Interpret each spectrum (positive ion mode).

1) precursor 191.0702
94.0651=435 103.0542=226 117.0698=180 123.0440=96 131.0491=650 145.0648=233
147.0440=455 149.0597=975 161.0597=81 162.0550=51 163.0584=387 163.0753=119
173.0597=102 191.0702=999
The ion is C11H11O3+. (p = 1.00). CE 30.
Peaks:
  103.0542 = C8H7+ (C3H4O3 lost)
  117.0698 = C9H9+ (C2H2O3 lost)
  123.0440 = C7H7O2+ (C4H4O lost)
  131.0491 = C9H7O+ (C2H4O2 lost)
  145.0648 = C10H9O+ (CH2O2 lost)
  147.0440 = C9H7O2+ (C2H4O lost)
  149.0597 = C9H9O2+ (C2H2O lost)
  161.0597 = C10H9O2+ (CH2O lost)
  163.0753 = C10H11O2+ (CO lost)
  173.0597 = C11H9O2+ (H2O lost)
  191.0702 = C11H11O3+ precursor

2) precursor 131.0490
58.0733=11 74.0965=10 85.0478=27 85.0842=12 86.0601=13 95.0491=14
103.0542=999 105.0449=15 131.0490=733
The ion is C9H7O+. (p = 1.00). CE 30.
Peaks:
  103.0542 = C8H7+ (CO lost)
  131.0490 = C9H7O+ precursor
Candidates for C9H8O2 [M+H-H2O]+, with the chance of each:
  Cinnamic acid, O=C(O)C=Cc1ccccc1 (0.30)
  not listed (0.70)

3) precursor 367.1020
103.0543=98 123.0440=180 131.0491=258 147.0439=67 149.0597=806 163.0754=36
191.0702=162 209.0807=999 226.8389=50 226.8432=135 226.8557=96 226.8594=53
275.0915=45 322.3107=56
Tentative composition C17H19O9+. (p = 0.81). CE 30.
Peaks:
  103.0543 = C8H7+
  123.0440 = C7H7O2+
  131.0491 = C9H7O+
  147.0439 = C9H7O2+
  149.0597 = C9H9O2+
  191.0702 = C11H11O3+
  209.0807 = C11H13O4+
  275.0915 = C15H15O5+ (C2H4O4 lost)

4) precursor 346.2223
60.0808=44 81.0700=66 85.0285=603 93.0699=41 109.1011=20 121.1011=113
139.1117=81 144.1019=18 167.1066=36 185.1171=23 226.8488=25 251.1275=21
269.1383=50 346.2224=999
acylcarnitine; CAR 10:1;O2; C17H31NO6; [M+H]+. CE 30.
Peaks:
  60.0808 = C3H10N+
  81.0700 = C6H9+
  85.0285 = C4H5O2+
  93.0699 = C7H9+
  121.1011 = C9H13+
  139.1117 = C9H15O+
  167.1066 = C10H15O2+
  269.1383 = C14H21O5+ (C3H11NO lost)
  346.2224 = C17H32NO6+ precursor

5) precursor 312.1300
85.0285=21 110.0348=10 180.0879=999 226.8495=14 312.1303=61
C12H18N5O5+; most likely C12H17N5O5 as [M+H]+. No structure assigned. Likely class: Purine nucleosides. (p = 0.95). CE 30.
Peaks:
  180.0879 = C7H10N5O+
  312.1303 = C12H18N5O5+ precursor
Candidates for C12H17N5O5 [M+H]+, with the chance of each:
  N2,N2-Dimethylguanosine, CN(C)c1nc2c(ncn2C2OC(CO)C(O)C2O)c(=O)[nH]1 (0.30)
  not listed (0.70)
